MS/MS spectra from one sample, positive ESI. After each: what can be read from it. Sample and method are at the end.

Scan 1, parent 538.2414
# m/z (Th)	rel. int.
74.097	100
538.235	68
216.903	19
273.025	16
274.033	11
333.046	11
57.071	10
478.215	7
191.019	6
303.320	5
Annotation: No annotation. RT = 10.3 min

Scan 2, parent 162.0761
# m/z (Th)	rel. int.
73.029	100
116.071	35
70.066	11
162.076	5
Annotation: The ion is C6H12NO4+. Estimated probability 0.99. RT = 10.6 min.
Peak assignments: 70.066 C4H8N+ loss of C2H4O4; 73.029 C3H5O2+ loss of C3H7NO2; 116.071 C5H10NO2+ loss of CH2O2; 162.076 C6H12NO4+ precursor

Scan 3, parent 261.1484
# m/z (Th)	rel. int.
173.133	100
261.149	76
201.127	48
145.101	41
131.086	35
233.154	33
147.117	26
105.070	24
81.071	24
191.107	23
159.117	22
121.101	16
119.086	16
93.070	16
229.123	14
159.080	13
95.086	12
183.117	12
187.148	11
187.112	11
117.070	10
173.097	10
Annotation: The ion is C16H21O3+. Likely class: Prenol lipids. Estimated probability 1.00. RT = 10.3 min.
Peak assignments: 81.071 C6H9+; 93.070 C7H9+; 95.086 C7H11+; 105.070 C8H9+; 117.070 C9H9+; 119.086 C9H11+; 121.101 C9H13+; 131.086 C10H11+; 145.101 C11H13+; 147.117 C11H15+; 159.080 C11H11O+; 159.117 C12H15+; 173.097 C12H13O+ loss of C4H8O2; 173.133 C13H17+ loss of C3H4O3; 183.117 C14H15+ loss of C2H6O3; 187.112 C13H15O+ loss of C3H6O2; 187.148 C14H19+ loss of C2H2O3; 191.107 C12H15O2+ loss of C4H6O; 201.127 C14H17O+ loss of C2H4O2; 229.123 C15H17O2+ loss of CH4O; 233.154 C15H21O2+ loss of CO; 261.149 C16H21O3+ precursor

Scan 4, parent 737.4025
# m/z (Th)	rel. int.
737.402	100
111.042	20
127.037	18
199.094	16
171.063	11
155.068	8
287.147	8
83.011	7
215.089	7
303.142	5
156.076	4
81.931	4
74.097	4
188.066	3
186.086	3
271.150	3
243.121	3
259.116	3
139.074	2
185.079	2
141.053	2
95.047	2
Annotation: Unknown. RT = 10.5 min

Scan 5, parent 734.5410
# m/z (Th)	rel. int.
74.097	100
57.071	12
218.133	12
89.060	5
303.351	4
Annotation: Unassigned. RT = 10.3 min

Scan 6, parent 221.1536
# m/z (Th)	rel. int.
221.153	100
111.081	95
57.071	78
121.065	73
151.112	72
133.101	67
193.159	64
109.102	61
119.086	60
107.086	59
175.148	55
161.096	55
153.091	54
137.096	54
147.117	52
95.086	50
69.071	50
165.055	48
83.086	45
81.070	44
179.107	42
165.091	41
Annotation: The ion is C14H21O2+. Estimated probability 1.00. RT = 10.4 min.
Peak assignments: 57.071 C4H9+; 69.071 C5H9+; 81.070 C6H9+; 83.086 C6H11+; 95.086 C7H11+; 107.086 C8H11+; 109.102 C8H13+; 111.081 C7H11O+; 119.086 C9H11+; 121.065 C8H9O+; 133.101 C10H13+ loss of C4H8O2; 137.096 C9H13O+ loss of C5H8O; 147.117 C11H15+ loss of C3H6O2; 151.112 C10H15O+ loss of C4H6O; 153.091 C9H13O2+ loss of C5H8; 161.096 C11H13O+ loss of C3H8O; 165.091 C10H13O2+ loss of C4H8; 175.148 C13H19+ loss of CH2O2; 179.107 C11H15O2+ loss of C3H6; 193.159 C13H21O+ loss of CO; 221.153 C14H21O2+ precursor

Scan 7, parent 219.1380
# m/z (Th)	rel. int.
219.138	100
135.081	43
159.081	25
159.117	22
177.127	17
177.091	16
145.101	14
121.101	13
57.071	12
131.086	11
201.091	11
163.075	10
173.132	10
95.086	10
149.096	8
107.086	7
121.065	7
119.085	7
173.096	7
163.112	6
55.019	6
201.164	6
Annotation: The ion is C14H19O2+. Estimated probability 0.99. RT = 10.0 min.
Peak assignments: 55.019 C3H3O+; 57.071 C4H9+; 95.086 C7H11+; 107.086 C8H11+; 119.085 C9H11+; 121.065 C8H9O+ loss of C6H10O; 121.101 C9H13+ loss of C5H6O2; 131.086 C10H11+ loss of C4H8O2; 135.081 C9H11O+ loss of C5H8O; 145.101 C11H13+ loss of C3H6O2; 149.096 C10H13O+ loss of C4H6O; 159.081 C11H11O+ loss of C3H8O; 159.117 C12H15+ loss of C2H4O2; 163.075 C10H11O2+ loss of C4H8; 163.112 C11H15O+ loss of C3H4O; 173.096 C12H13O+ loss of C2H6O; 173.132 C13H17+ loss of CH2O2; 177.091 C11H13O2+ loss of C3H6; 177.127 C12H17O+ loss of C2H2O; 219.138 C14H19O2+ precursor

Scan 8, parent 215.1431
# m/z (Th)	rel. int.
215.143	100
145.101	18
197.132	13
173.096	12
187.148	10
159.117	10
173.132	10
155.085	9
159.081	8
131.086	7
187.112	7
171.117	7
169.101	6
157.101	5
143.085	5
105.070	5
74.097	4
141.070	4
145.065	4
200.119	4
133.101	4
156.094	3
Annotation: The ion is C15H19O+. Likely class: Prenol lipids. Estimated probability 1.00. RT = 10.0 min.
Peak assignments: 105.070 C8H9+; 131.086 C10H11+ loss of C5H8O; 133.101 C10H13+ loss of C5H6O; 141.070 C11H9+ loss of C4H10O; 143.085 C11H11+ loss of C4H8O; 145.065 C10H9O+ loss of C5H10; 145.101 C11H13+ loss of C4H6O; 155.085 C12H11+ loss of C3H8O; 156.094 C12H12+•; 157.101 C12H13+ loss of C3H6O; 159.081 C11H11O+ loss of C4H8; 159.117 C12H15+ loss of C3H4O; 169.101 C13H13+ loss of C2H6O; 171.117 C13H15+ loss of C2H4O; 173.096 C12H13O+ loss of C3H6; 173.132 C13H17+ loss of C2H2O; 187.112 C13H15O+ loss of C2H4; 187.148 C14H19+ loss of CO; 197.132 C15H17+ loss of H2O; 200.119 C14H16O+•; 215.143 C15H19O+ precursor

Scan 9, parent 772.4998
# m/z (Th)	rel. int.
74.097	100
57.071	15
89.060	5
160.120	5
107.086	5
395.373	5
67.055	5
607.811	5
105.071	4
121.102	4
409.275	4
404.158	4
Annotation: Not annotated. RT = 10.1 min

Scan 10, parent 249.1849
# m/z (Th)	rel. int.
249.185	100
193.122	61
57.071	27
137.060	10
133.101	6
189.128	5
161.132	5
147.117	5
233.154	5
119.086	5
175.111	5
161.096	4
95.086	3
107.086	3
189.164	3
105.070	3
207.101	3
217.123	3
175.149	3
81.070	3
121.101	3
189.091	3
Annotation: C16H25O2+; most likely C16H24O2 as [M+H]+. No structure assigned. Estimated probability 0.92. RT = 10.0 min.
Peak assignments: 57.071 C4H9+; 81.070 C6H9+; 95.086 C7H11+; 105.070 C8H9+; 107.086 C8H11+; 119.086 C9H11+; 121.101 C9H13+; 133.101 C10H13+; 137.060 C8H9O2+; 147.117 C11H15+; 161.096 C11H13O+ loss of C5H12O; 161.132 C12H17+ loss of C4H8O2; 175.111 C12H15O+ loss of C4H10O; 175.149 C13H19+ loss of C3H6O2; 189.128 C13H17O+ loss of C3H8O; 189.164 C14H21+ loss of C2H4O2; 193.122 C12H17O2+ loss of C4H8; 233.154 C15H21O2+ loss of CH4; 249.185 C16H25O2+ precursor
Ranked candidates for C16H24O2 [M+H]+: 3',5'-Bis(tert-butyl)-4'-hydroxyacetophenone, CC(=O)c1cc(C(C)(C)C)c(O)c(C(C)(C)C)c1: 0.20; other: 0.80

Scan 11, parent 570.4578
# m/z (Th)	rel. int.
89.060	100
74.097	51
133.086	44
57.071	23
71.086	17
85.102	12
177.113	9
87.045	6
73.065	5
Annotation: The ion is C29H64NO9+. Likely class: Organooxygen compounds. Estimated probability 1.00. RT = 10.7 min.
Peak assignments: 57.071 C4H9+; 71.086 C5H11+; 73.065 C4H9O+; 85.102 C6H13+; 87.045 C4H7O2+; 89.060 C4H9O2+; 133.086 C6H13O3+; 177.113 C8H17O4+

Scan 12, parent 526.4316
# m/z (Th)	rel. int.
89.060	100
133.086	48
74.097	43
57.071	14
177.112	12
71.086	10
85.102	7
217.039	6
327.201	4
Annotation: The ion is C27H60NO8+. Likely class: Organooxygen compounds. Estimated probability 1.00. RT = 10.7 min.
Peak assignments: 57.071 C4H9+; 71.086 C5H11+; 85.102 C6H13+

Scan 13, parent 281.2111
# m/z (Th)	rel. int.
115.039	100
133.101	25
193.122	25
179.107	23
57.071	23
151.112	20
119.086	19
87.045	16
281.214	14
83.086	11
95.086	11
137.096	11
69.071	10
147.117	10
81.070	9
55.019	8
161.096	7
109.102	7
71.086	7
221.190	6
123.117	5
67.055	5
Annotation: The ion is C17H29O3+. Estimated probability 0.96. RT = 10.3 min.
Peak assignments: 55.019 C3H3O+; 57.071 C4H9+; 67.055 C5H7+; 69.071 C5H9+; 71.086 C5H11+; 81.070 C6H9+; 83.086 C6H11+; 87.045 C4H7O2+; 95.086 C7H11+; 109.102 C8H13+; 115.039 C5H7O3+; 119.086 C9H11+; 123.117 C9H15+; 133.101 C10H13+; 137.096 C9H13O+; 147.117 C11H15+; 151.112 C10H15O+; 179.107 C11H15O2+; 193.122 C12H17O2+ loss of C5H12O; 221.190 C15H25O+ loss of C2H4O2; 281.214 C17H29O3+ precursor

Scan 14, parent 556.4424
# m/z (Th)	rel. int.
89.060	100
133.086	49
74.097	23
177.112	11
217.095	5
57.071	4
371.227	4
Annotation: The ion is C28H62NO9+. Likely class: Organooxygen compounds. Estimated probability 1.00. RT = 10.4 min.
Peak assignments: 57.071 C4H9+; 89.060 C4H9O2+; 133.086 C6H13O3+; 177.112 C8H17O4+

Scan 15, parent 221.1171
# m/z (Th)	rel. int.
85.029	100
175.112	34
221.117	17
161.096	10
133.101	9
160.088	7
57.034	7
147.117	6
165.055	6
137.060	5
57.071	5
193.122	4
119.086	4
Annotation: The ion is C13H17O3+. Estimated probability 1.00. RT = 10.0 min.
Peak assignments: 57.034 C3H5O+; 57.071 C4H9+; 85.029 C4H5O2+; 119.086 C9H11+; 133.101 C10H13+ loss of C3H4O3; 137.060 C8H9O2+ loss of C5H8O; 147.117 C11H15+ loss of C2H2O3; 161.096 C11H13O+ loss of C2H4O2; 165.055 C9H9O3+ loss of C4H8; 175.112 C12H15O+ loss of CH2O2; 193.122 C12H17O2+ loss of CO; 221.117 C13H17O3+ precursor

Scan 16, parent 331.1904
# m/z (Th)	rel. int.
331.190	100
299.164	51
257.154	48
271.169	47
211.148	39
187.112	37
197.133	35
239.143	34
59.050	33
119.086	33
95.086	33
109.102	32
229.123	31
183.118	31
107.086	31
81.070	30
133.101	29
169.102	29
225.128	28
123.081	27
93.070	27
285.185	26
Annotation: The ion is C20H27O4+. Estimated probability 1.00. RT = 10.1 min.
Peak assignments: 59.050 C3H7O+; 81.070 C6H9+; 93.070 C7H9+; 95.086 C7H11+; 107.086 C8H11+; 109.102 C8H13+; 119.086 C9H11+; 123.081 C8H11O+; 133.101 C10H13+; 169.102 C13H13+; 183.118 C14H15+; 187.112 C13H15O+; 197.133 C15H17+; 211.148 C16H19+; 225.128 C16H17O+; 229.123 C15H17O2+; 239.143 C17H19O+ loss of C3H8O3; 257.154 C17H21O2+ loss of C3H6O2; 271.169 C18H23O2+ loss of C2H4O2; 285.185 C19H25O2+ loss of CH2O2; 299.164 C19H23O3+ loss of CH4O; 331.190 C20H27O4+ precursor

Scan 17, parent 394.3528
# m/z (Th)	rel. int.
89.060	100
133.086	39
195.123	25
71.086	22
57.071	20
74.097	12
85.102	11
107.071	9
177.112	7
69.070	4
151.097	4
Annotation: C21H48NO5+; most likely C21H44O5 as [M+NH4]+. No structure assigned. Likely class: Organooxygen compounds. Estimated probability 0.97. RT = 10.8 min.
Peak assignments: 57.071 C4H9+; 69.070 C5H9+; 71.086 C5H11+; 85.102 C6H13+; 107.071 C4H11O3+; 151.097 C6H15O4+; 195.123 C8H19O5+
Ranked candidates for C21H44O5 [M+NH4]+: 2-[2-[2-(2-tridecoxyethoxy)ethoxy]ethoxy]ethanol, CCCCCCCCCCCCCOCCOCCOCCOCCO: 0.30; 2-[2-[2-[2-(11-methyldodecoxy)ethoxy]ethoxy]ethoxy]ethanol, CC(C)CCCCCCCCCCOCCOCCOCCOCCO: 0.05; other: 0.65

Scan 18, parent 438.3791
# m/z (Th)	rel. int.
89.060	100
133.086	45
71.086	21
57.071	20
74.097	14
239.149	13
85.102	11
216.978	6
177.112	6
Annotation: C23H52NO6+; most likely C23H48O6 as [M+NH4]+. No structure assigned. Likely class: Organooxygen compounds. Estimated probability 0.97. RT = 10.7 min.
Peak assignments: 57.071 C4H9+; 71.086 C5H11+; 85.102 C6H13+; 239.149 C10H23O6+
Ranked candidates for C23H48O6 [M+NH4]+: 2-[2-[2-[2-(2-tridecoxyethoxy)ethoxy]ethoxy]ethoxy]ethanol, CCCCCCCCCCCCCOCCOCCOCCOCCOCCO: 0.30; other: 0.70

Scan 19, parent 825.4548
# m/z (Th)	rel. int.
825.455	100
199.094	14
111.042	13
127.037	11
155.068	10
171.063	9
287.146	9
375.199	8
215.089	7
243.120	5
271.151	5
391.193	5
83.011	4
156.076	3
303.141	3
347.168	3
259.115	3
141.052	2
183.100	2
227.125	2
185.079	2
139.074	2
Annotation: Not annotated. RT = 10.5 min

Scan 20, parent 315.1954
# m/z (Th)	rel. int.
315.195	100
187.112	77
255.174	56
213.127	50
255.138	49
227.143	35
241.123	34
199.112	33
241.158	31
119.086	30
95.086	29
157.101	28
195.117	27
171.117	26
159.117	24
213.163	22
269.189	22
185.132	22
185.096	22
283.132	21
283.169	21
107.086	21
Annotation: The ion is C20H27O3+. Estimated probability 0.99. RT = 10.0 min.
Peak assignments: 95.086 C7H11+; 107.086 C8H11+; 119.086 C9H11+; 157.101 C12H13+; 159.117 C12H15+; 171.117 C13H15+; 185.096 C13H13O+; 185.132 C14H17+; 187.112 C13H15O+; 195.117 C15H15+; 199.112 C14H15O+; 213.127 C15H17O+; 213.163 C16H21+; 227.143 C16H19O+ loss of C4H8O2; 241.123 C16H17O2+ loss of C4H10O; 241.158 C17H21O+ loss of C3H6O2; 255.138 C17H19O2+ loss of C3H8O; 283.169 C19H23O2+ loss of CH4O; 315.195 C20H27O3+ precursor

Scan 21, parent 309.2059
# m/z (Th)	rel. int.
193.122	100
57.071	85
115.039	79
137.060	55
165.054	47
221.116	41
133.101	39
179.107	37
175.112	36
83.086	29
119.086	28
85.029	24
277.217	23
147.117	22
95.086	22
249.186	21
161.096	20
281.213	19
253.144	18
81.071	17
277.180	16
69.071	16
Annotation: The ion is C18H29O4+. Estimated probability 1.00. RT = 10.5 min.
Peak assignments: 57.071 C4H9+; 69.071 C5H9+; 81.071 C6H9+; 83.086 C6H11+; 85.029 C4H5O2+; 95.086 C7H11+; 115.039 C5H7O3+; 119.086 C9H11+; 133.101 C10H13+; 137.060 C8H9O2+; 147.117 C11H15+; 161.096 C11H13O+; 165.054 C9H9O3+; 175.112 C12H15O+; 179.107 C11H15O2+; 193.122 C12H17O2+; 249.186 C16H25O2+ loss of C2H4O2; 253.144 C14H21O4+ loss of C4H8; 277.180 C17H25O3+ loss of CH4O

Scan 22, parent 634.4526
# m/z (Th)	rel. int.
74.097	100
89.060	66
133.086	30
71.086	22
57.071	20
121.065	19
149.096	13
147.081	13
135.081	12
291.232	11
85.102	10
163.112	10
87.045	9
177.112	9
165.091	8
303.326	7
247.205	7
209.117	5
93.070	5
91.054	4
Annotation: The ion is C33H64NO10+. Estimated probability 1.00. RT = 10.3 min.
Peak assignments: 57.071 C4H9+; 71.086 C5H11+; 85.102 C6H13+; 87.045 C4H7O2+; 89.060 C4H9O2+; 91.054 C7H7+; 93.070 C7H9+; 121.065 C8H9O+; 133.086 C6H13O3+; 135.081 C9H11O+; 147.081 C10H11O+; 149.096 C10H13O+; 163.112 C11H15O+; 165.091 C10H13O2+; 177.112 C8H17O4+; 209.117 C12H17O3+; 247.205 C17H27O+; 291.232 C19H31O2+

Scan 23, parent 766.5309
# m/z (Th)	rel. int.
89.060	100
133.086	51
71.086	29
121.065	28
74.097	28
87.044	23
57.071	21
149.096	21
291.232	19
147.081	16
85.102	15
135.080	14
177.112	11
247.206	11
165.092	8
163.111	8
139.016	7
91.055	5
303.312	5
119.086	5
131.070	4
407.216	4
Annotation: The ion is C39H76NO13+. Estimated probability 0.93. RT = 10.3 min.
Peak assignments: 57.071 C4H9+; 71.086 C5H11+; 85.102 C6H13+; 87.044 C4H7O2+; 89.060 C4H9O2+; 91.055 C7H7+; 119.086 C9H11+; 121.065 C8H9O+; 131.070 C6H11O3+; 133.086 C6H13O3+; 135.080 C9H11O+; 147.081 C10H11O+; 149.096 C10H13O+; 163.111 C11H15O+; 165.092 C10H13O2+; 177.112 C8H17O4+; 247.206 C17H27O+; 291.232 C19H31O2+

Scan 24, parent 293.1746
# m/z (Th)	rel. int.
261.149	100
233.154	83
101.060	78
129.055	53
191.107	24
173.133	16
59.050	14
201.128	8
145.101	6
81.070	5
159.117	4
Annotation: C17H25O4+; most likely C17H24O4 as [M+H]+. No structure assigned. Estimated probability 0.98. RT = 10.3 min.
Peak assignments: 59.050 C3H7O+; 81.070 C6H9+; 101.060 C5H9O2+; 129.055 C6H9O3+; 145.101 C11H13+; 159.117 C12H15+; 173.133 C13H17+; 191.107 C12H15O2+; 201.128 C14H17O+ loss of C3H8O3; 233.154 C15H21O2+ loss of C2H4O2; 261.149 C16H21O3+ loss of CH4O
Ranked candidates for C17H24O4 [M+H]+: COC(=O)CCCC(=O)c1cc(C(C)C)c(OC)cc1C: 0.11; methyl 5-(4-ethoxy-2,3,6-trimethylphenyl)-5-oxopentanoate, CCOc1cc(C)c(C(=O)CCCC(=O)OC)c(C)c1C: 0.06; other: 0.83

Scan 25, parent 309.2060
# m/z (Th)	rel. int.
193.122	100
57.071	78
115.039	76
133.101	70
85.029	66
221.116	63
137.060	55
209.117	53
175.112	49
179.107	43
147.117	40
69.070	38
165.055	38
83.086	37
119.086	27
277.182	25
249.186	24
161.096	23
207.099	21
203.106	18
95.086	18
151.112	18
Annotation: The ion is C18H29O4+. Estimated probability 0.99. RT = 10.2 min.
Peak assignments: 57.071 C4H9+; 69.070 C5H9+; 83.086 C6H11+; 85.029 C4H5O2+; 95.086 C7H11+; 115.039 C5H7O3+; 119.086 C9H11+; 133.101 C10H13+; 137.060 C8H9O2+; 147.117 C11H15+; 151.112 C10H15O+; 161.096 C11H13O+; 165.055 C9H9O3+; 175.112 C12H15O+; 179.107 C11H15O2+; 193.122 C12H17O2+

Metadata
Source given for the study: environmental samples
Acquired on: Q Exactive HF
Preparation in this study: Seawater extracted on PPL solid phase cartridges; algal tissue extracts; LC-MS/MS on Q Exactive HF.
Material: seawater dissolved organic matter
Setting: kelp forest site 1
Extract: PPL solid phase extraction
Water position: Mid_water
Data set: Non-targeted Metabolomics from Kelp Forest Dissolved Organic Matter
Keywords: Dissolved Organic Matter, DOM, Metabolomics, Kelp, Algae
